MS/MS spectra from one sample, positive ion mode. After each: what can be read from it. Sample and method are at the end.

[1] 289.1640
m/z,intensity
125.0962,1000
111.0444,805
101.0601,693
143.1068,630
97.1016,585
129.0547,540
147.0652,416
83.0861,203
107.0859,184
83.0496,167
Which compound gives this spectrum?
Composition C14H25O6+; not identified further. RT = 3.7 min.
Peaks: 147.0652: C6H11O4+; 143.1068: C8H15O2+; 129.0547: C6H9O3+; 125.0962: C8H13O+; 111.0444: C6H7O2+; 107.0859: C8H11+; 101.0601: C5H9O2+; 97.1016: C7H13+; 83.0861: C6H11+; 83.0496: C5H7O+

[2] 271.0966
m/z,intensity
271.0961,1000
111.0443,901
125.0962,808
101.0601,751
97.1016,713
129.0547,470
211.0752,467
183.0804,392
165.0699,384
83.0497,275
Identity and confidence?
Ion C16H15O4+, likely [M+H]+ of C16H14O4; structure open. RT = 3.7 min.
Peaks: 271.0961: C16H15O4+ (precursor); 211.0752: C14H11O2+ (C2H4O2 lost); 183.0804: C13H11O+ (C3H4O3 lost); 165.0699: C13H9+; 129.0547: C6H9O3+; 111.0443: C6H7O2+; 101.0601: C5H9O2+; 83.0497: C5H7O+
Structure candidates for C16H14O4 [M+H]+, most likely first: COc1cc(C=Cc2ccc(O)c(C=O)c2)ccc1O, p=0.11; COc1cc(C=Cc2ccc(O)cc2)cc(C=O)c1O (in silico), p=0.05; other, p=0.84

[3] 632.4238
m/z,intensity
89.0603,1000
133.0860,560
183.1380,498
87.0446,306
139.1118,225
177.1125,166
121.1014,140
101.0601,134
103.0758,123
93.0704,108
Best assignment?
Ion C29H62NO13+, likely [M+NH4]+ of C29H58O13; structure open. RT = 3.7 min.
Peaks: 183.1380: C11H19O2+; 139.1118: C9H15O+; 121.1014: C9H13+; 103.0758: C5H11O2+; 101.0601: C5H9O2+; 93.0704: C7H9+; 89.0603: C4H9O2+; 87.0446: C4H7O2+

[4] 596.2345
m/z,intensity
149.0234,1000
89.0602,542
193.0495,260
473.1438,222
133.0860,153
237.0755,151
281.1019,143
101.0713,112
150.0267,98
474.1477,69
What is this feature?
Ion C28H38NO13+, likely [M+NH4]+ of C28H34O13; structure open. RT = 3.7 min.
Peaks: 281.1019: C14H17O6+; 237.0755: C12H13O5+; 193.0495: C10H9O4+; 149.0234: C8H5O3+; 89.0602: C4H9O2+
Structure candidates for C28H34O13 [M+NH4]+, most likely first: O=C(OCCOCCO)c1ccccc1C(=O)OCCOCCOC(=O)c1ccccc1C(=O)OCCOCCO, p=0.27; other, p=0.73

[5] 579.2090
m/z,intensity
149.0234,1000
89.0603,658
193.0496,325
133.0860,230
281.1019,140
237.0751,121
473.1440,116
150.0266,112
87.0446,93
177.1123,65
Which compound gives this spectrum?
Ion C28H35O13+, likely [M+H]+ of C28H34O13; structure open. RT = 3.7 min.
Peaks: 473.1440: C24H25O10+; 281.1019: C14H17O6+; 237.0751: C12H13O5+; 193.0496: C10H9O4+; 149.0234: C8H5O3+; 89.0603: C4H9O2+; 87.0446: C4H7O2+
Structure candidates for C28H34O13 [M+H]+, most likely first: O=C(OCCOCCO)c1ccccc1C(=O)OCCOCCOC(=O)c1ccccc1C(=O)OCCOCCO, p=0.25; other, p=0.75

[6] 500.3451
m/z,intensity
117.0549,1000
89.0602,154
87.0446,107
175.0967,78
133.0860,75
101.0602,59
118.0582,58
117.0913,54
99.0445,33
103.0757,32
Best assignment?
Ion C23H50NO10+, likely [M+NH4]+ of C23H46O10; structure open. RT = 3.7 min.
Peaks: 175.0967: C8H15O4+; 117.0913: C6H13O2+; 117.0549: C5H9O3+; 101.0602: C5H9O2+; 89.0602: C4H9O2+; 87.0446: C4H7O2+
Structure candidates for C23H46O10 [M+NH4]+, most likely first: CC(O)COC(C)COC(C)COC(C)COC(C)COC(C)COC(C)COCC(=O)O (in silico), p=0.07; CC(CO)OCC(C)OCC(C)OCC(C)OCC(C)OCC(C)OCC(C)OCC(=O)O (in silico), p=0.04; other, p=0.89

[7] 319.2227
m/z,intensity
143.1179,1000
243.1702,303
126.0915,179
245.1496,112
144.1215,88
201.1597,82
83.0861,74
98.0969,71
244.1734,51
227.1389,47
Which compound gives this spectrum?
Best formula C15H30N2O5 as [M+H]+; not identified further. RT = 3.8 min.
Peaks: 245.1496: C11H21N2O4+ (C4H10O lost); 243.1702: C12H23N2O3+ (C3H8O2 lost); 201.1597: C10H21N2O2+; 143.1179: C7H15N2O+; 126.0915: C7H12NO+; 98.0969: C6H12N+; 83.0861: C6H11+

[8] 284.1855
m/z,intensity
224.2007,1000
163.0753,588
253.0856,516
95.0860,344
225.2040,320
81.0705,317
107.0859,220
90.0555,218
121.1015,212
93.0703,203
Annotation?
Composition C15H26NO4+; not identified further. RT = 3.8 min.
Peaks: 121.1015: C9H13+; 107.0859: C8H11+; 95.0860: C7H11+; 93.0703: C7H9+; 81.0705: C6H9+

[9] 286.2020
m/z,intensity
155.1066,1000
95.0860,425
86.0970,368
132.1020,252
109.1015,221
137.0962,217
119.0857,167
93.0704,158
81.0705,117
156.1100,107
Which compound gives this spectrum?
Composition C15H28NO4+; not identified further. Class: Carboxylic acids and derivatives. RT = 4.2 min.
Peaks: 155.1066: C9H15O2+; 137.0962: C9H13O+; 132.1020: C6H14NO2+; 119.0857: C9H11+; 109.1015: C8H13+; 95.0860: C7H11+; 93.0704: C7H9+; 86.0970: C5H12N+; 81.0705: C6H9+

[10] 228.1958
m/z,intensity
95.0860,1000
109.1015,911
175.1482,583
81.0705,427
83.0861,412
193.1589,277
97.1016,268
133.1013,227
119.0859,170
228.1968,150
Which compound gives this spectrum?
Composition C13H26NO2+; not identified further. RT = 4.2 min.
Peaks: 228.1968: C13H26NO2+ (precursor); 193.1589: C13H21O+ (H2O + NH3 lost); 175.1482: C13H19+ (2 H2O + NH3 lost); 119.0859: C9H11+; 109.1015: C8H13+; 97.1016: C7H13+; 95.0860: C7H11+; 83.0861: C6H11+; 81.0705: C6H9+

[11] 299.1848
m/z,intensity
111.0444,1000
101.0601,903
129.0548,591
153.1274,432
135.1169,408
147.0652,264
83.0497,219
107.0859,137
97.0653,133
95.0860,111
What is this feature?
Composition C16H27O5+; not identified further. RT = 4.3 min.
Peaks: 153.1274: C10H17O+; 147.0652: C6H11O4+; 135.1169: C10H15+; 129.0548: C6H9O3+; 111.0444: C6H7O2+; 107.0859: C8H11+; 101.0601: C5H9O2+; 97.0653: C6H9O+; 95.0860: C7H11+; 83.0497: C5H7O+

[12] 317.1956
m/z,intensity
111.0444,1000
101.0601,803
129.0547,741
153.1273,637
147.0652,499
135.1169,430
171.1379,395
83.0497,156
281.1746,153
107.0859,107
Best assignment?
Ion C16H29O6+, likely [M+H]+ of C16H28O6; structure open. RT = 4.3 min.
Peaks: 281.1746: C16H25O4+ (2 H2O lost); 171.1379: C10H19O2+; 153.1273: C10H17O+; 147.0652: C6H11O4+; 135.1169: C10H15+; 129.0547: C6H9O3+; 111.0444: C6H7O2+; 107.0859: C8H11+; 101.0601: C5H9O2+; 83.0497: C5H7O+

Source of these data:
Source given for the study: environmental samples
MS platform: Q Exactive
Preparation in this study: Swab extracts analysed by LC-MS/MS on a Q Exactive.
Study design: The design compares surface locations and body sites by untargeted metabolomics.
Material: car surface swab
Area: back
Title: MS Human habitat Group 3
Keywords: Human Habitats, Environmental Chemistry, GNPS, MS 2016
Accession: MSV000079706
